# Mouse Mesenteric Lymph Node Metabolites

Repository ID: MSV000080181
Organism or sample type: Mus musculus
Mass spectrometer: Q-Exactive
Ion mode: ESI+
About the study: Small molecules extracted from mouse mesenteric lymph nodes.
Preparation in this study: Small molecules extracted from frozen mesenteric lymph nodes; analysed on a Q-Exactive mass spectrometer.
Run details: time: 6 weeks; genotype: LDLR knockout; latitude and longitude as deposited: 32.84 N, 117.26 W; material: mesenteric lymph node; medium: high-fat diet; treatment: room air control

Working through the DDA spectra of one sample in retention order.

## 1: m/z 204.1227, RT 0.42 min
85.029[100] C4H5O2+; 102.037[57]; 102.055[37] C4H8NO2+; 204.123[37] C9H18NO4+ precursor; 142.032[34]; 60.081[17] C3H10N+; 85.011[16]; 146.982[15]; 145.050[15] C6H9O4+ (loss of C3H9N); 129.139[12]; 188.038[12]; 84.045[11] C4H6NO+; 112.112[9] C7H14N+ (loss of C2H4O4); 116.017[8]; 189.022[6]; 86.032[5]; 138.055[5] C7H8NO2+ (loss of C2H10O2); 114.037[4]
Interpretation: Composition C9H18NO4+; not identified further. (p = 1.00)

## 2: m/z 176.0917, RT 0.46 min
84.045[100] C4H6NO+ (loss of C3H8O3); 130.087[51] C6H12NO2+ (loss of CH2O2); 130.050[48] C5H8NO3+ (loss of C2H6O); 130.033[11]; 70.065[9] C4H8N+; 176.092[9] C7H14NO4+ precursor; 95.013[9] C5H3O2+ (loss of C2H11NO2); 172.953[9]; 85.029[9] C4H5O2+ (loss of C3H9NO2); 131.034[8] C5H7O4+ (loss of C2H7N); 56.050[7] C3H6N+; 116.071[6] C5H10NO2+ (loss of C2H4O2); 160.076[6]; 60.056[5]; 85.048[5]; 131.090[4]; 159.077[4]; 134.045[4]
Interpretation: C7H14NO4+; most likely C7H13NO4 as [M+H]+. No structure assigned. Class: Carboxylic acids and derivatives. (p = 0.95).
Possible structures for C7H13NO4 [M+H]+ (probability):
0.47 Poly(gamma-ethyl L-glutamate), CCOC(=O)CCC(N)C(=O)O
0.53 not listed

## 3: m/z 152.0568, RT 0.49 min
152.057[100] C5H6N5O+ precursor; 110.035[21] C4H4N3O+ (loss of CH2N2); 128.046[9]; 135.030[3] C5H3N4O+ (loss of NH3); 89.060[2]; 137.046[1]; 136.014[1]; 128.998[1]; 128.020[1]; 109.051[1] C4H5N4+ (loss of HNCO); 113.964[1]; 107.960[1]; 126.022[1]; 106.049[1]; 56.050[1]; 146.997[1]; 130.982[1]; 83.049[1]
Interpretation: Composition C5H6N5O+; not identified further. Class: Imidazopyrimidines. (p = 1.00)

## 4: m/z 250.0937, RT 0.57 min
136.062[100] C5H6N5+; 126.022[38]; 250.093[18] C10H12N5O3+ precursor; 137.066[6]; 137.046[2]; 108.011[2]; 97.028[1]; 70.065[1]; 72.081[1]; 232.083[1]
Interpretation: Composition C10H12N5O3+; not identified further. (p = 1.00).
Possible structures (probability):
0.30 Adenosine, Nc1ncnc2c1ncn2C1OC(CO)C(O)C1O as [M+H-H2O]+
0.07 Nc1ncnc2c1ncn2C1OC(CO)=CC1O as [M+H]+
0.05 5-(6-aminopurin-9-yl)-3-hydroxyoxolane-2-carbaldehyde, Nc1ncnc2c1ncn2C1CC(O)C(C=O)O1 as [M+H]+
0.58 not listed

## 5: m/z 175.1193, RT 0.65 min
70.065[100] C4H8N+; 175.119[97] C6H15N4O2+ precursor; 60.056[71]; 116.071[68] C5H10NO2+ (loss of CH5N3); 159.076[41]; 95.013[35]; 151.940[24]; 130.099[23]; 158.093[22] C6H12N3O2+ (loss of NH3); 113.071[22] C5H9N2O+ (loss of CH6N2O); 87.026[22]; 149.012[20]; 72.081[20] C4H10N+; 125.003[18]; 84.045[13] C4H6NO+ (loss of C2H9N3O); 159.048[13]; 85.029[12] C4H5O2+ (loss of C2H10N4); 144.066[12]
Interpretation: Composition C6H15N4O2+; not identified further. Class: Carboxylic acids and derivatives. May be an in-source fragment. (p = 1.00)

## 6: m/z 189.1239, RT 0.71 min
86.097[100] C5H12N+; 132.102[73] C6H14NO2+ (loss of C2H3NO); 143.118[54] C7H15N2O+ (loss of CH2O2); 105.963[33]; 84.081[24] C5H10N+; 184.013[23]; 167.979[22]; 130.088[14]; 139.984[12]; 130.052[10]; 72.082[10] C4H10N+; 172.099[9]; 167.965[9]; 144.013[8]; 186.011[7]; 128.952[6]; 88.022[5]; 76.040[5] C2H6NO2+
Interpretation: C8H17N2O3+; most likely C8H16N2O3 as [M+H]+. No structure assigned. Class: Carboxylic acids and derivatives. (p = 0.94).
Possible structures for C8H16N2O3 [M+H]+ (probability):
0.38 Gly-Leu, CC(C)CC(NC(=O)CN)C(=O)O
0.08 Gly-Ile, CCC(C)C(NC(=O)CN)C(=O)O
0.54 not listed

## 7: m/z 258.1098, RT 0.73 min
104.107[100] C5H14NO+; 134.045[35]; 258.110[17] C8H21NO6P+ precursor; 88.039[11] C3H6NO2+; 86.097[10] C5H12N+; 125.000[9] C2H6O4P+; 116.034[8] C4H6NO3+; 184.074[7] C5H15NO4P+ (loss of C3H6O2); 105.112[7]; 74.024[5] C2H4NO2+; 60.082[3]; 214.148[2]; 84.082[2]; 240.057[2]; 98.985[2]; 126.023[2]; 97.029[1]; 129.104[1]
Interpretation: Composition C8H21NO6P+; not identified further. (p = 1.00)

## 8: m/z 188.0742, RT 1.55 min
188.074[100] C8H14NO2S+ precursor; 84.081[94] C5H10N+; 142.069[60] C7H12NS+ (loss of CH2O2); 146.062[38] C6H12NOS+ (loss of C2H2O); 144.012[31] C5H6NO2S+ (loss of C3H8); 88.022[28] C3H6NS+; 105.001[22] C3H5O2S+ (loss of C5H9N); 144.102[22] C7H14NO2+ (loss of CS); 86.990[22] C3H3OS+; 58.995[21] C2H3S+; 101.042[20] C5H9S+ (loss of C3H5NO2); 72.081[20] C4H10N+; 165.984[18]; 121.968[15]; 166.984[13]; 164.986[13]; 118.066[11] C8H8N+ (loss of H6O2S); 73.029[11] C3H5O2+
Interpretation: Composition C8H14NO2S+; not identified further. Class: Carboxylic acids and derivatives. (p = 0.97)

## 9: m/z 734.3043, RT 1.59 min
129.102[100] C6H13N2O+; 226.119[26] C10H16N3O3+; 84.081[22] C5H10N+; 70.065[22] C4H8N+; 244.128[9]; 130.107[8]; 213.090[8]; 362.144[7]; 185.095[6]; 88.040[5] C3H6NO2+; 209.094[4]; 227.125[2]; 355.165[2]; 337.157[1]; 734.301[1] C29H48N7O13S+ precursor; 451.018[1]; 126.886[1]; 131.859[1]
Interpretation: Composition C29H48N7O13S+; not identified further. Class: Polypeptides. (p = 0.95)

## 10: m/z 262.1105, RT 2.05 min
262.110[100] C11H20NO4S+ precursor; 132.012[61] C4H6NO2S+; 132.996[31] C4H5O3S+; 116.071[30] C5H10NO2+; 95.087[28] C7H11+; 120.082[23]; 245.084[21] C11H17O4S+ (loss of NH3); 198.095[21] C10H16NOS+ (loss of CH2O2 + H2O); 140.109[16]; 123.081[16] C8H11O+; 216.105[15] C10H18NO2S+ (loss of CH2O2); 244.104[15]; 137.042[14] C8H9S+; 158.120[12]; 86.007[11] C3H4NS+; 86.991[11] C3H3OS+; 76.022[10] C2H6NS+; 141.093[8]
Interpretation: C11H20NO4S+; most likely C11H19NO4S as [M+H]+. No structure assigned. Class: Carboxylic acids and derivatives. (p = 0.90).
Possible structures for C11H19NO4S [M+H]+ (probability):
0.15 O=C(O)CCCCCCC1NC(C(=O)O)CS1 (in silico)
0.85 not listed

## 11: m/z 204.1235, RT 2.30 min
86.097[100] C5H12N+; 158.118[66] C8H16NO2+ (loss of CH2O2); 132.102[10] C6H14NO2+ (loss of C3H4O2); 159.121[8]; 87.100[7]; 129.139[6]; 102.055[4] C4H8NO2+; 112.113[4] C7H14N+ (loss of C2H4O4); 116.054[1]; 101.061[1]; 90.056[1]; 113.965[1]
Interpretation: Composition C9H18NO4+; not identified further. Class: Carboxylic acids and derivatives. (p = 1.00)

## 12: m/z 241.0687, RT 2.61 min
181.047[100] C7H10NaO4+ (loss of C2H4O2); 241.068[70] C9H14NaO6+ precursor; 159.066[37] C7H11O4+ (loss of C2H3NaO2); 182.051[5]; 238.740[5]; 114.148[4]; 118.871[4]; 86.988[3]
Interpretation: Best structure, with high confidence: triacetin, CC(=O)OCC(COC(C)=O)OC(C)=O (C9H14O6, [M+Na]+). Class: Glycerolipids. (p = 0.90).
Possible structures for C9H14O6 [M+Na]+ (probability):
0.90 triacetin, CC(=O)OCC(COC(C)=O)OC(C)=O
0.10 not listed

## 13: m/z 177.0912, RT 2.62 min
117.070[100] C9H9+ (loss of C2H4O2); 119.049[86] C8H7O+ (loss of C3H6O); 131.086[52] C10H11+ (loss of CH2O2); 91.054[41] C7H7+ (loss of C4H6O2); 58.066[32]; 172.953[25]; 135.081[22] C9H11O+ (loss of C2H2O); 107.049[19] C7H7O+ (loss of C4H6O); 159.081[10] C11H11O+ (loss of H2O); 118.074[10]; 88.022[9]; 131.050[7] C9H7O+ (loss of C2H6O); 177.094[7]; 128.952[6]; 132.091[6]; 154.944[6]; 136.086[4]; 149.014[4]
Interpretation: Composition C11H13O2+; not identified further. (p = 1.00)

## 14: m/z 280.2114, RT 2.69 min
101.060[100] C5H9O2+; 113.061[17] C6H9O2+; 123.082[9]; 149.025[6]; 116.967[6]; 95.086[5] C7H11+; 214.039[5]; 91.928[5]; 146.007[4]; 86.097[4]
Interpretation: C13H30NO5+; most likely C13H26O5 as [M+NH4]+. No structure assigned. (p = 0.96)

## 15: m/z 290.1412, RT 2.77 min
290.142[100] C13H24NO4S+ precursor; 226.126[36] C12H20NOS+ (loss of CH2O2 + H2O); 168.139[26] C10H18NO+; 244.137[23] C12H22NO2S+ (loss of CH2O2); 272.131[23] C13H22NO3S+ (loss of H2O); 209.100[14] C12H17OS+ (loss of CH7NO3); 97.012[13] C5H5S+; 191.092[12]; 186.152[10]; 107.087[9] C8H11+; 149.098[7]; 273.116[4] C13H21O4S+ (loss of NH3); 132.012[4] C4H6NO2S+; 93.071[4] C7H9+; 88.076[4] C4H10NO+; 81.071[3] C6H9+; 121.102[3] C9H13+; 76.022[3] C2H6NS+
Interpretation: C13H24NO4S+; most likely C13H23NO4S as [M+H]+. No structure assigned. Class: Carboxylic acids and derivatives. (p = 0.93).
Possible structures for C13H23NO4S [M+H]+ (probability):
0.18 O=C(O)CCCCCCCCC1NC(C(=O)O)CS1 (in silico)
0.82 not listed

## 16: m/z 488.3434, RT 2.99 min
89.060[100] C4H9O2+; 133.086[41] C6H13O3+; 59.050[35] C3H7O+; 103.075[22] C5H11O2+; 86.097[22]; 147.102[21] C7H15O3+; 70.066[13]; 87.045[10] C4H7O2+; 177.115[9]; 101.061[8] C5H9O2+; 129.104[5]; 191.130[4]; 90.064[4]; 447.352[4]; 73.029[3]; 84.081[3]; 131.072[3]; 148.107[3]
Interpretation: Composition C22H50NO10+; not identified further. (p = 0.99)

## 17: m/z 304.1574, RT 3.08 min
304.157[100] C14H26NO4S+ precursor; 240.142[44] C13H22NOS+ (loss of CH2O2 + H2O); 286.147[34] C14H24NO3S+ (loss of H2O); 258.152[34] C13H24NO2S+ (loss of CH2O2); 182.154[33] C11H20NO+; 223.115[23] C13H19OS+ (loss of CH7NO3); 97.011[14] C5H5S+; 121.101[10] C9H13+; 137.042[10] C8H9S+; 76.022[9] C2H6NS+; 241.147[9]; 87.027[8] C4H7S+; 81.070[8] C6H9+; 259.159[8]; 200.165[7] C11H22NO2+; 67.055[7] C5H7+; 287.155[6]; 132.013[6]
Interpretation: C14H26NO4S+; most likely C14H25NO4S as [M+H]+. No structure assigned. Class: Carboxylic acids and derivatives. (p = 0.95).
Possible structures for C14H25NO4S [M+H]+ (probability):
0.15 O=C(O)CCCCCCCCCC1NC(C(=O)O)CS1 (in silico)
0.85 not listed

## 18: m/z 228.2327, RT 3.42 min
228.232[100] C14H30NO+ precursor; 109.101[51] C8H13+; 127.112[27] C8H15O+; 163.942[13]; 179.109[10]; 123.118[5] C9H15+; 181.952[5]; 173.119[5]; 69.071[4] C5H9+; 137.098[4]; 161.097[3]; 107.086[3] C8H11+; 119.086[3]; 133.103[3]; 95.050[3]; 155.977[3]; 127.033[3]; 93.071[3] C7H9+
Interpretation: Composition C14H30NO+; not identified further. (p = 0.91)

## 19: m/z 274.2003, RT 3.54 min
175.148[100] C13H19+ (loss of CH9NO4); 193.159[81] C13H21O+ (loss of CH7NO3); 95.085[77] C7H11+; 228.195[57] C13H26NO2+ (loss of CH2O2); 229.179[53] C13H25O3+ (loss of CH3NO); 211.173[43]; 109.102[43] C8H13+; 83.086[28] C6H11+; 97.102[15] C7H13+; 133.103[15]; 250.941[15]; 232.930[14]; 210.953[13]; 81.070[13] C6H9+; 69.071[13] C5H9+; 137.097[13] C9H13O+; 204.936[12]; 84.960[12]
Interpretation: Composition C14H28NO4+; not identified further. (p = 1.00)

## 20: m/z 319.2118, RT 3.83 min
215.128[100] C11H19O4+; 129.055[97] C6H9O3+; 111.044[86] C6H7O2+; 301.200[78] C16H29O5+ (loss of H2O); 147.065[74] C6H11O4+; 101.060[66] C5H9O2+; 69.070[44] C5H9+; 302.209[15]; 216.134[14]; 83.050[12] C5H7O+; 197.120[8]; 148.070[5]; 55.055[5] C4H7+; 301.168[5]; 130.060[4]; 179.108[3]; 151.114[3]; 112.049[3]
Interpretation: C16H31O6+; most likely C16H30O6 as [M+H]+. No structure assigned. Class: Fatty Acyls. (p = 0.99).
Possible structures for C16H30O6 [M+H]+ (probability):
0.21 bis(3-hydroxy-2,2-dimethylpropyl) hexanedioate, CC(C)(CO)COC(=O)CCCCC(=O)OCC(C)(C)CO
0.05 bis(5-hydroxypentyl) hexanedioate, O=C(CCCCC(=O)OCCCCCO)OCCCCCO
0.74 not listed

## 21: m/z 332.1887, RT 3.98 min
332.188[100] C16H30NO4S+ precursor; 212.111[40] C11H18NOS+; 132.012[32] C4H6NO2S+; 258.116[22] C12H20NO3S+ (loss of C4H10O); 315.162[21] C16H27O4S+ (loss of NH3); 97.011[20] C5H5S+; 154.123[19] C9H16NO+; 135.081[18] C9H11O+; 230.121[17] C11H20NO2S+; 169.068[16] C9H13OS+; 86.006[16] C3H4NS+; 151.058[16] C9H11S+; 93.070[15] C7H9+; 109.101[12] C8H13+; 195.084[12]; 286.183[10] C15H28NO2S+ (loss of CH2O2); 228.196[10] C13H26NO2+; 76.022[10] C2H6NS+
Interpretation: C16H30NO4S+; most likely C16H29NO4S as [M+H]+. No structure assigned. Class: Carboxylic acids and derivatives. (p = 0.83).
Possible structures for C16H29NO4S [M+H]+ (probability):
0.15 CCCCOC(=O)CCCCCCCC1NC(C(=O)O)CS1 (in silico)
0.85 not listed

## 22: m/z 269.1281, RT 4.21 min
254.105[100] C15H14N2O2+•; 269.128[37] C16H17N2O2+ precursor; 226.110[31] C14H14N2O+•; 239.081[26] C14H11N2O2+ (loss of C2H6); 250.178[20]; 255.112[14] C15H15N2O2+ (loss of CH2); 95.087[12] C7H11+; 241.138[10]; 225.106[10]; 211.089[7]; 81.071[5] C6H9+; 196.115[4]; 198.117[3]; 251.183[3]; 224.112[3]; 109.102[3]; 107.087[3]; 227.116[3]
Interpretation: C16H17N2O2+; most likely C16H16N2O2 as [M+H]+. No structure assigned. (p = 0.91).
Possible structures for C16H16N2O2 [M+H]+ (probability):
0.15 C=C1C=C(C)c2cc3c(C)cc(O)nc3c(O)c2N1C
0.08 CC1=CC(C)N2C(=O)C3=C4C(C)=CC(C)N4C(=O)C3=C12
0.08 CC1=C(C)CC2=C(C1)C(=O)c1nc(C)c(C)nc1C2=O
0.03 CC1(C)C(=O)Nc2cc3c4c([nH]c3cc21)C(=O)CCC4 (in silico)
0.66 not listed

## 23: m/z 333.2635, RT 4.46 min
279.232[100] C18H31O2+ (loss of 3 H2O); 81.070[88] C6H9+; 95.086[82] C7H11+; 67.055[61] C5H7+; 57.070[56] C4H9+; 135.119[41]; 109.102[40] C8H13+; 121.103[35] C9H13+; 127.113[30]; 113.097[29] C7H13O+; 280.239[29]; 85.102[29] C6H13+; 261.227[28]; 123.118[25] C9H15+; 133.103[24]; 93.070[20] C7H9+; 83.086[16] C6H11+; 107.086[15] C8H11+
Interpretation: C18H37O5+; most likely C18H36O5 as [M+H]+. No structure assigned. Class: Fatty Acyls. (p = 0.96).
Possible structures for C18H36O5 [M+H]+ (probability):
0.05 CCCCCC(O)C(O)CC(O)CCCCCCCCC(=O)O (in silico)
0.04 9,10,13-trihydroxystearic acid, CCCCCC(O)CCC(O)C(O)CCCCCCCC(=O)O
0.03 9,12,13-trihydroxyoctadecanoic acid, CCCCCC(O)C(O)CCC(O)CCCCCCCC(=O)O (in silico)
0.88 not listed

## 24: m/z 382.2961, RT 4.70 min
85.028[100] C4H5O2+; 382.295[97] C22H40NO4+ precursor; 69.070[68] C5H9+; 109.101[27] C8H13+; 60.081[27] C3H10N+; 123.117[20] C9H15+; 87.045[11] C4H7O2+; 83.086[11] C6H11+; 81.071[9] C6H9+; 144.104[8]; 95.086[7] C7H11+; 153.129[7]; 97.102[7] C7H13+; 139.113[4]; 111.117[4]; 59.050[3]; 255.162[3]; 203.181[3]
Interpretation: Composition C22H40NO4+; not identified further. (p = 1.00)

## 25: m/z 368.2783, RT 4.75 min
85.028[100] C4H5O2+; 368.279[48] C21H38NO4+ precursor; 60.082[12] C3H10N+; 81.071[9] C6H9+; 95.086[8] C7H11+; 97.102[5] C7H13+; 86.032[5]; 189.166[5]; 69.070[4] C5H9+; 109.102[4] C8H13+; 105.071[4] C8H9+; 83.086[3]; 107.086[3]; 67.055[3]; 207.177[2]; 91.055[2]; 125.143[2]; 60.079[2]
Interpretation: Composition C21H38NO4+; not identified further. (p = 1.00)

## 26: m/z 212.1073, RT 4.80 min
212.107[100] C14H14NO+ precursor; 88.076[12]; 95.086[7]; 81.071[7] C6H9+; 69.071[6] C5H9+; 169.089[5] C12H11N+•; 83.086[3]; 184.114[3]; 57.071[3] C4H9+; 55.055[3] C4H7+; 97.101[3]; 149.942[2]; 197.086[2]; 186.093[2] C12H12NO+ (loss of C2H2); 107.086[2] C8H11+; 109.053[2] C6H7NO+•; 71.050[2] C4H7O+; 132.081[2] C9H10N+ (loss of C5H4O)
Interpretation: Level 4: C14H13NO | [M+H]+.

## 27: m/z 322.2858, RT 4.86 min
95.060[100] C5H7N2+; 322.285[81] C19H36N3O+ precursor; 112.087[72] C5H10N3+; 87.045[18]; 115.076[9]; 126.023[9]; 95.086[8] C7H11+; 62.061[6] C2H8NO+; 97.103[6]; 301.134[6]; 109.102[5] C8H13+; 57.071[5] C4H9+; 123.082[5]; 69.071[5] C5H9+; 91.927[4]; 54.963[4]
Interpretation: C19H36N3O+; most likely C19H35N3O as [M+H]+. No structure assigned. Class: Fatty Acyls. (p = 0.95).
Possible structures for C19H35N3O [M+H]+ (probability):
0.17 histamine-C14:0, CCCCCCCCCCCCCC(=O)NCCc1ncc[nH]1
0.83 not listed

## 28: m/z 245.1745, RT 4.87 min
125.096[100] C8H13O+; 189.112[84] C9H17O4+ (loss of C4H8); 97.101[66] C7H13+; 124.087[39]; 107.086[23] C8H11+; 83.086[17] C6H11+; 153.091[16]; 245.174[16] C13H25O4+ precursor; 171.104[16]; 135.081[16]; 143.107[13] C8H15O2+; 55.055[11] C4H7+; 126.101[11]; 190.116[10]; 93.071[8] C7H9+; 57.071[7] C4H9+; 98.105[6]; 67.055[6] C5H7+
Interpretation: C13H25O4+; most likely C13H24O4 as [M+H]+. No structure assigned. Class: Fatty Acyls. (p = 0.98).
Possible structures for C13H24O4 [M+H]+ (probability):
0.16 9-butoxy-9-oxononanoic acid, CCCCOC(=O)CCCCCCCC(=O)O (in silico)
0.84 not listed

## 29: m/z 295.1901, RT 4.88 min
221.117[100] C13H17O3+ (loss of C4H10O); 85.029[95] C4H5O2+; 133.065[67] C9H9O+; 57.070[41] C4H9+; 101.023[39] C4H5O3+; 81.070[33] C6H9+; 193.123[32] C12H17O2+; 95.086[30] C7H11+; 175.112[28] C12H15O+; 279.231[25]; 239.128[23] C13H19O4+ (loss of C4H8); 139.112[23] C9H15O+; 83.086[22] C6H11+; 121.101[20] C9H13+; 109.101[19] C8H13+; 67.055[18] C5H7+; 295.189[18] C17H27O4+ precursor; 133.101[17] C10H13+
Interpretation: Composition C17H27O4+; not identified further. (p = 0.99)
